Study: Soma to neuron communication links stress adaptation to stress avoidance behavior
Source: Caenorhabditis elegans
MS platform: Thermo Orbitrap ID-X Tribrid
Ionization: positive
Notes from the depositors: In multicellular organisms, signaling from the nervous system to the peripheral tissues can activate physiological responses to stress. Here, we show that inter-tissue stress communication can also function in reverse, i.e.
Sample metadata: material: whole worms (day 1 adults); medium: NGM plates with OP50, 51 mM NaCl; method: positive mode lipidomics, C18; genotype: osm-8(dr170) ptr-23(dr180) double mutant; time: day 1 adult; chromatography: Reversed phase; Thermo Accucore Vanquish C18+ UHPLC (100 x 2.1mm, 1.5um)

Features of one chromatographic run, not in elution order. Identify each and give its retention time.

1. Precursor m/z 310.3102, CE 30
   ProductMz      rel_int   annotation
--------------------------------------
      69.070           10      C5H9+
      82.970           11
     123.080           11    C8H11O+
     310.310          100 C20H40NO+ (precursor)
The ion is C20H40NO+. (p = 0.96). RT = 67 s

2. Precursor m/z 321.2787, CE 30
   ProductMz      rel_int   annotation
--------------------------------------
     123.080          100    C8H11O+
     179.144           95   C12H19O+
     181.158           86   C12H21O+
     240.160           96
The ion is C21H37O2+. (p = 0.92). RT = 102 s

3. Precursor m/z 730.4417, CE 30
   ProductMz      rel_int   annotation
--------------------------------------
      97.131            5
     184.073           77 C5H15NO4P+
     184.169          100  C11H22NO+
     187.983            5
     202.826            4
     316.238           58
     472.373            5
Precursor ion composition C41H65NO8P+; no structure assigned. RT = 58 s

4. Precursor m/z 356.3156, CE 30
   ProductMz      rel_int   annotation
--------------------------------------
      85.029           75    C4H5O2+
      88.112          100    C5H14N+
     316.742           72
The ion is C21H42NO3+. (p = 0.93). RT = 78 s.
Candidates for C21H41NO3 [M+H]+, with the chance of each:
- 16-oxo-16-(pentylamino)hexadecanoic acid, CCCCCNC(=O)CCCCCCCCCCCCCCC(=O)O 16%
- other 84%

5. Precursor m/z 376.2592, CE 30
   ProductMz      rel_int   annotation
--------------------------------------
      57.070            1      C4H9+
     113.060            1    C6H9O2+
     209.128            1 C11H17N2O2+
     292.202            2 C16H26N3O2+ (loss of C5H8O)
     293.185            3 C16H25N2O3+ (loss of C5H9N)
     302.186            4 C17H24N3O2+ (loss of C4H10O)
     358.249            1
     376.259          100 C21H34N3O3+ (precursor)
The ion is C21H34N3O3+. (p = 0.93). RT = 68 s

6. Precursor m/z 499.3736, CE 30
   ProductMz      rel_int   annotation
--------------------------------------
      57.083            4
     102.091            3   C5H12NO+
     116.107           60   C6H14NO+
     123.117            8     C9H15+
     167.184            4
     184.169           28  C11H22NO+
     198.185            7  C12H24NO+
     302.196            8 C15H28NO5+
     399.286           13
     499.374          100 C27H51N2O6+ (precursor)
Ion C27H51N2O6+, likely [M+H]+ of C27H50N2O6; structure open. (p = 0.93). RT = 57 s

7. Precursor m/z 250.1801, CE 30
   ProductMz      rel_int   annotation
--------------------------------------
      56.049           15     C3H6N+
      57.033           12     C3H5O+
      79.054           28      C6H7+
      81.070          100      C6H9+
      84.044           16    C4H6NO+
      87.019           17
      95.049           15     C6H7O+
      98.096           48    C6H12N+
     107.049           18     C7H7O+
     127.050            8
     130.025            7
     164.109           12
     170.056           26
     250.181           31 C15H24NO2+ (precursor)
Ion C15H24NO2+, likely [M+H]+ of C15H23NO2; structure open. (p = 0.97). RT = 56 s

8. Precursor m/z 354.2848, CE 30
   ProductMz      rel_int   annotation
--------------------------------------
      59.049           14     C3H7O+
      87.044            5    C4H7O2+
     101.059            5    C5H9O2+
     103.075          100   C5H11O2+
     119.070            5   C5H11O3+
     123.080            6    C8H11O+
     123.117            7     C9H15+
     259.181            5
     312.715            5
Ion C17H40NO6+, likely [M+NH4]+ of C17H36O6; structure open. (p = 0.91). RT = 88 s.
Candidates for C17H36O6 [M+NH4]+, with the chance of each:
- CCCCOCCOCCOCOCCOCCOCCCC 42%
- other 58%

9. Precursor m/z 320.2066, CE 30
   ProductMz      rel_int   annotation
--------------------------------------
      97.065           74     C6H9O+
      99.045           69    C5H7O2+
     113.059          100    C6H9O2+
     169.936           71
The ion is C15H30NO6+. (p = 0.98). RT = 81 s

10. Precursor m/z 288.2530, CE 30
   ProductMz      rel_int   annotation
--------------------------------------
      68.899            7
      88.075           18   C4H10NO+
      90.091            7   C4H12NO+
     100.112           17    C6H14N+
     106.086           27  C4H12NO2+
     118.122          100   C6H16NO+
     151.148           13    C11H19+
     153.127           57   C10H17O+
     161.922            8
     171.138           10  C10H19O2+
     193.159           17 C13H21O+ (loss of C3H13NO2)
     217.195            7 C16H25+ (loss of H9NO3)
     288.253           23 C16H34NO3+ (precursor)
Best ion formula, uncertain: C16H34NO3+. (p = 0.71). RT = 58 s

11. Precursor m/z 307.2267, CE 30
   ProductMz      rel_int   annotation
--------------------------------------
      95.085           38     C7H11+
      97.064           39     C6H9O+
     123.117           36     C9H15+
     133.101           30    C10H13+
     137.133           32    C10H17+
     139.112           46    C9H15O+
     149.133           33    C11H17+
     167.143           46   C11H19O+
     219.138           90 C14H19O2+ (loss of C5H12O)
     228.833           33
     289.217          100 C19H29O2+ (loss of H2O)
The ion is C19H31O3+. (p = 1.00). RT = 85 s

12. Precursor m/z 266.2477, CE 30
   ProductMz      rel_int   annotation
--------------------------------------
      55.054           47      C4H7+
     110.096           99    C7H12N+
     143.943           41
     266.248          100 C17H32NO+ (precursor)
The ion is C17H32NO+. (p = 0.98). RT = 81 s
